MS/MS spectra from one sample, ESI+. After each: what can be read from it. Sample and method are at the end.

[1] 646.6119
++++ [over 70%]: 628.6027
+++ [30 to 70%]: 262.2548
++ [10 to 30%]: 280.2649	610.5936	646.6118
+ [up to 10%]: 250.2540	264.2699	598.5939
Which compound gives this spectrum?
Ion C42H80NO3+, likely [M+H]+ of C42H79NO3; structure open. Observed at 488 s.
Assigned peaks: 646.6118: C42H80NO3+ (precursor); 628.6027: C42H78NO2+; 610.5936: C42H76NO+; 598.5939: C41H76NO+; 280.2649: C18H34NO+; 264.2699: C18H34N+; 262.2548: C18H32N+; 250.2540: C17H32N+

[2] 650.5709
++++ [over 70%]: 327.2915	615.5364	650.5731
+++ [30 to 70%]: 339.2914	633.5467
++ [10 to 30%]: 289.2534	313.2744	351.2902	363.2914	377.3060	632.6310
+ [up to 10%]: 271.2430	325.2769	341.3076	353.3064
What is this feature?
Lipid: DG 37:3 (C40H72O5, [M+NH4]+). Only the total of carbons and double bonds is known. Observed at 489 s.
Assigned peaks: 650.5731: C40H76NO5+ (precursor); 633.5467: C40H73O5+; 615.5364: C40H71O4+; 377.3060: C24H41O3+; 363.2914: C23H39O3+; 353.3064: C22H41O3+; 351.2902: C22H39O3+; 341.3076: C21H41O3+; 339.2914: C21H39O3+; 327.2915: C20H39O3+; 313.2744: C19H37O3+; 289.2534: C20H33O+; 271.2430: C20H31+

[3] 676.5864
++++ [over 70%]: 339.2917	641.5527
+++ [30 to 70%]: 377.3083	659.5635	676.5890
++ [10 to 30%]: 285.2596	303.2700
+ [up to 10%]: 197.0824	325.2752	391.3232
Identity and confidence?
Head-group and chain ions give diacylglycerol: DG 18:1_21:3, C42H74O5, [M+NH4]+. Chain lengths come from the fragments; sn-positions and double-bond positions are open. Observed at 489 s.
Assigned peaks: 676.5890: C42H78NO5+ (precursor); 659.5635: C42H75O5+; 641.5527: C42H73O4+; 391.3232: C25H43O3+; 377.3083: C24H41O3+; 339.2917: C21H39O3+; 325.2752: C20H37O3+; 303.2700: C21H35O+; 285.2596: C21H33+; 197.0824: C10H13O4+

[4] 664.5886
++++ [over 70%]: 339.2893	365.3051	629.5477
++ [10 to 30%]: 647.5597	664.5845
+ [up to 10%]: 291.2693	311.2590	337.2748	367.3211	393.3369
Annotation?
Level 3: DG 18:1_20:2 | C41H74O5 | [M+NH4]+. Double-bond positions are not determined. Observed at 491 s.
Assigned peaks: 664.5845: C41H78NO5+ (precursor); 647.5597: C41H75O5+; 629.5477: C41H73O4+; 393.3369: C25H45O3+; 367.3211: C23H43O3+; 365.3051: C23H41O3+; 339.2893: C21H39O3+; 337.2748: C21H37O3+; 311.2590: C19H35O3+; 291.2693: C20H35O+

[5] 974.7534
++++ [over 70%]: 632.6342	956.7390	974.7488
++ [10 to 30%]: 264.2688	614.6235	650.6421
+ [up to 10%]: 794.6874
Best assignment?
Ion C54H104NO13+, likely [M+H]+ of C54H103NO13; structure open. Observed at 492 s.
Assigned peaks: 974.7488: C54H104NO13+ (precursor); 956.7390: C54H102NO12+; 794.6874: C48H92NO7+; 650.6421: C42H84NO3+; 632.6342: C42H82NO2+; 614.6235: C42H80NO+; 264.2688: C18H34N+

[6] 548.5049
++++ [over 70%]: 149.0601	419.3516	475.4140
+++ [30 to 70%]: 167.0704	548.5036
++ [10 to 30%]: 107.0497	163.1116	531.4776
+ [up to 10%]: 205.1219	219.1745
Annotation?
Ion formula C35H66NO3+; adduct and structure open. Observed at 493 s.
Assigned peaks: 548.5036: C35H66NO3+ (precursor); 531.4776: C35H63O3+; 475.4140: C31H55O3+; 419.3516: C27H47O3+; 219.1745: C15H23O+; 205.1219: C13H17O2+; 167.0704: C9H11O3+; 163.1116: C11H15O+; 149.0601: C9H9O2+; 107.0497: C7H7O+

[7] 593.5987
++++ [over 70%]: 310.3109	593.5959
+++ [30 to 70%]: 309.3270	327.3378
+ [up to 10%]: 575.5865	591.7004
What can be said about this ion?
Ion formula C38H77N2O2+; adduct and structure open. Observed at 493 s.
Assigned peaks: 593.5959: C38H77N2O2+ (precursor); 575.5865: C38H75N2O+; 327.3378: C20H43N2O+; 310.3109: C20H40NO+; 309.3270: C20H41N2+

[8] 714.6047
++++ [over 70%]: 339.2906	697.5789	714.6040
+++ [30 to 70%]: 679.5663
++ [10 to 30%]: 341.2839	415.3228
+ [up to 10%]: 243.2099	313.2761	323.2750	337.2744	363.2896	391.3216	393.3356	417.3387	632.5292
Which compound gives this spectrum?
DG 18:1_24:5, C45H76O5, [M+NH4]+; diacylglycerol by its class-specific fragments. Double-bond positions are not determined. Observed at 494 s.
Assigned peaks: 714.6040: C45H80NO5+ (precursor); 697.5789: C45H77O5+; 679.5663: C45H75O4+; 632.5292: C39H70NO5+; 417.3387: C27H45O3+; 415.3228: C27H43O3+; 393.3356: C25H45O3+; 391.3216: C25H43O3+; 363.2896: C23H39O3+; 341.2839: C24H37O+; 339.2906: C21H39O3+; 337.2744: C21H37O3+; 323.2750: C24H35+; 313.2761: C19H37O3+; 243.2099: C18H27+

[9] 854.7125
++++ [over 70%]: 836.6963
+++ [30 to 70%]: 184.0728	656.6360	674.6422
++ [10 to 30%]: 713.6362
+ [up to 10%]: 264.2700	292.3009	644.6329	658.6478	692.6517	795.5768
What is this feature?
Unassigned. Observed at 497 s.

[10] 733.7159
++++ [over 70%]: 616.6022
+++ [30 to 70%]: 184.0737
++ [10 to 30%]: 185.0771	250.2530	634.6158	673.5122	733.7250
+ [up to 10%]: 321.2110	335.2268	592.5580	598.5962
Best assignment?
Unknown. Observed at 499 s.

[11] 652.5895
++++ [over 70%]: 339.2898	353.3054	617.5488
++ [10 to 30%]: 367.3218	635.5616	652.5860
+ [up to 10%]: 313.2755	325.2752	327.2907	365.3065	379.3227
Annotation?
Head-group and chain ions give diacylglycerol: DG 18:1_19:1, C40H74O5, [M+NH4]+. Chain lengths come from the fragments; sn-positions and double-bond positions are open. Observed at 501 s.
Assigned peaks: 652.5860: C40H78NO5+ (precursor); 635.5616: C40H75O5+; 617.5488: C40H73O4+; 379.3227: C24H43O3+; 367.3218: C23H43O3+; 365.3065: C23H41O3+; 353.3054: C22H41O3+; 339.2898: C21H39O3+; 327.2907: C20H39O3+; 325.2752: C20H37O3+; 313.2755: C19H37O3+

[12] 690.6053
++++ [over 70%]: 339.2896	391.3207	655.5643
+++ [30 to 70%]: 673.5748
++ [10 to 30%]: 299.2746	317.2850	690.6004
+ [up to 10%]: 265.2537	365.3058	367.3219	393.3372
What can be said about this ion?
Level 3: DG 18:1_22:3 | C43H76O5 | [M+NH4]+. Double-bond positions are not determined. Observed at 502 s.
Assigned peaks: 690.6004: C43H80NO5+ (precursor); 673.5748: C43H77O5+; 655.5643: C43H75O4+; 393.3372: C25H45O3+; 391.3207: C25H43O3+; 367.3219: C23H43O3+; 365.3058: C23H41O3+; 339.2896: C21H39O3+; 317.2850: C22H37O+; 299.2746: C22H35+; 265.2537: C18H33O+

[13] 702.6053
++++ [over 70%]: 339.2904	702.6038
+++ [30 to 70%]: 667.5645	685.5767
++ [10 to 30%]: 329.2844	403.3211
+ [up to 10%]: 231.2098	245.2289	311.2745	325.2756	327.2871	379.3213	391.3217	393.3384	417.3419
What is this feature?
diacylglycerol; DG 18:1_23:4; C44H76O5; [M+NH4]+. Observed at 502 s.
Assigned peaks: 702.6038: C44H80NO5+ (precursor); 685.5767: C44H77O5+; 667.5645: C44H75O4+; 403.3211: C26H43O3+; 393.3384: C25H45O3+; 391.3217: C25H43O3+; 379.3213: C24H43O3+; 339.2904: C21H39O3+; 329.2844: C23H37O+; 325.2756: C20H37O3+; 311.2745: C23H35+; 245.2289: C18H29+; 231.2098: C17H27+

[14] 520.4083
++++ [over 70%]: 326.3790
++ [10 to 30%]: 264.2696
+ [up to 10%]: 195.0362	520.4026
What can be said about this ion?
No confident match or formula. Observed at 503 s.

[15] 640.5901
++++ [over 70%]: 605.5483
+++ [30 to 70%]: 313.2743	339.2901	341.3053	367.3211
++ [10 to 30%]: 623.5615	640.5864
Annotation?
DG 36:1, C39H74O5, [M+NH4]+; diacylglycerol by its class-specific fragments. Sum composition; the individual chains are not resolved. Observed at 506 s.
Assigned peaks: 640.5864: C39H78NO5+ (precursor); 623.5615: C39H75O5+; 605.5483: C39H73O4+; 367.3211: C23H43O3+; 341.3053: C21H41O3+; 339.2901: C21H39O3+; 313.2743: C19H37O3+

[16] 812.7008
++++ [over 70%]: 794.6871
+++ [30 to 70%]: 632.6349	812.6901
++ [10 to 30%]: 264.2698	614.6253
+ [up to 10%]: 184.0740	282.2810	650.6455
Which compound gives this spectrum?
Ion C48H94NO8+, likely [M+H]+ of C48H93NO8; structure open. Likely class: Sphingolipids. Observed at 507 s.
Assigned peaks: 812.6901: C48H94NO8+ (precursor); 794.6871: C48H92NO7+; 650.6455: C42H84NO3+; 632.6349: C42H82NO2+; 614.6253: C42H80NO+; 282.2810: C18H36NO+; 264.2698: C18H34N+

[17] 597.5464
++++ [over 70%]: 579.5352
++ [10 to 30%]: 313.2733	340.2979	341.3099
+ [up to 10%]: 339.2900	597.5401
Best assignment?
Ion C37H73O5+, likely [M+H]+ of C37H72O5; structure open. Observed at 509 s.
Assigned peaks: 597.5401: C37H73O5+ (precursor); 579.5352: C37H71O4+; 339.2900: C21H39O3+; 313.2733: C19H37O3+

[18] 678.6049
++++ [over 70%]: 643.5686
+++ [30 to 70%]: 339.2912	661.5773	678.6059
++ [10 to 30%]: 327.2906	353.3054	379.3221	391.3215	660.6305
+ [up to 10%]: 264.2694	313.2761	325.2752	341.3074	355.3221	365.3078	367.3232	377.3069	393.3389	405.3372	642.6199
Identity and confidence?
Lipid: DG 39:3 (C42H76O5, [M+NH4]+). Observed at 510 s.
Assigned peaks: 678.6059: C42H80NO5+ (precursor); 661.5773: C42H77O5+; 643.5686: C42H75O4+; 405.3372: C26H45O3+; 393.3389: C25H45O3+; 391.3215: C25H43O3+; 379.3221: C24H43O3+; 377.3069: C24H41O3+; 367.3232: C23H43O3+; 365.3078: C23H41O3+; 355.3221: C22H43O3+; 353.3054: C22H41O3+; 341.3074: C21H41O3+; 339.2912: C21H39O3+; 327.2906: C20H39O3+; 325.2752: C20H37O3+; 313.2761: C19H37O3+; 264.2694: C18H34N+

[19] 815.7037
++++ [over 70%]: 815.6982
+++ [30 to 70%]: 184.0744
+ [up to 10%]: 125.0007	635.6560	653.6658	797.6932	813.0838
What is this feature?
Fragments are those of a sphingomyelin. Mass fits SM 42:1;O2, C47H95N2O6P, as [M+H]+. Only the total of carbons and double bonds is known. Observed at 510 s.
Assigned peaks: 815.6982: C47H96N2O6P+ (precursor); 797.6932: C47H94N2O5P+; 653.6658: C46H85O+; 635.6560: C46H83+; 184.0744: C5H15NO4P+; 125.0007: C2H6O4P+

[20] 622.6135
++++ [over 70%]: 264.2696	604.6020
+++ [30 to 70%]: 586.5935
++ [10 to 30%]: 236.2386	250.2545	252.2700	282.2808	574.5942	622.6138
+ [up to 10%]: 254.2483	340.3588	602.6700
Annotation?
[M+H]+ of Cer 40:1;O2, C40H79NO3 (rule-based lipid annotation). Only the total of carbons and double bonds is known. Observed at 511 s.
Assigned peaks: 622.6138: C40H80NO3+ (precursor); 604.6020: C40H78NO2+; 586.5935: C40H76NO+; 574.5942: C39H76NO+; 340.3588: C22H46NO+; 282.2808: C18H36NO+; 264.2696: C18H34N+; 254.2483: C16H32NO+; 252.2700: C17H34N+; 250.2545: C17H32N+; 236.2386: C16H30N+

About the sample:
Sample origin: Homo sapiens
Strain: HepG2
Method: positive mode QTOF
Material: cultured liver cells
Dataset: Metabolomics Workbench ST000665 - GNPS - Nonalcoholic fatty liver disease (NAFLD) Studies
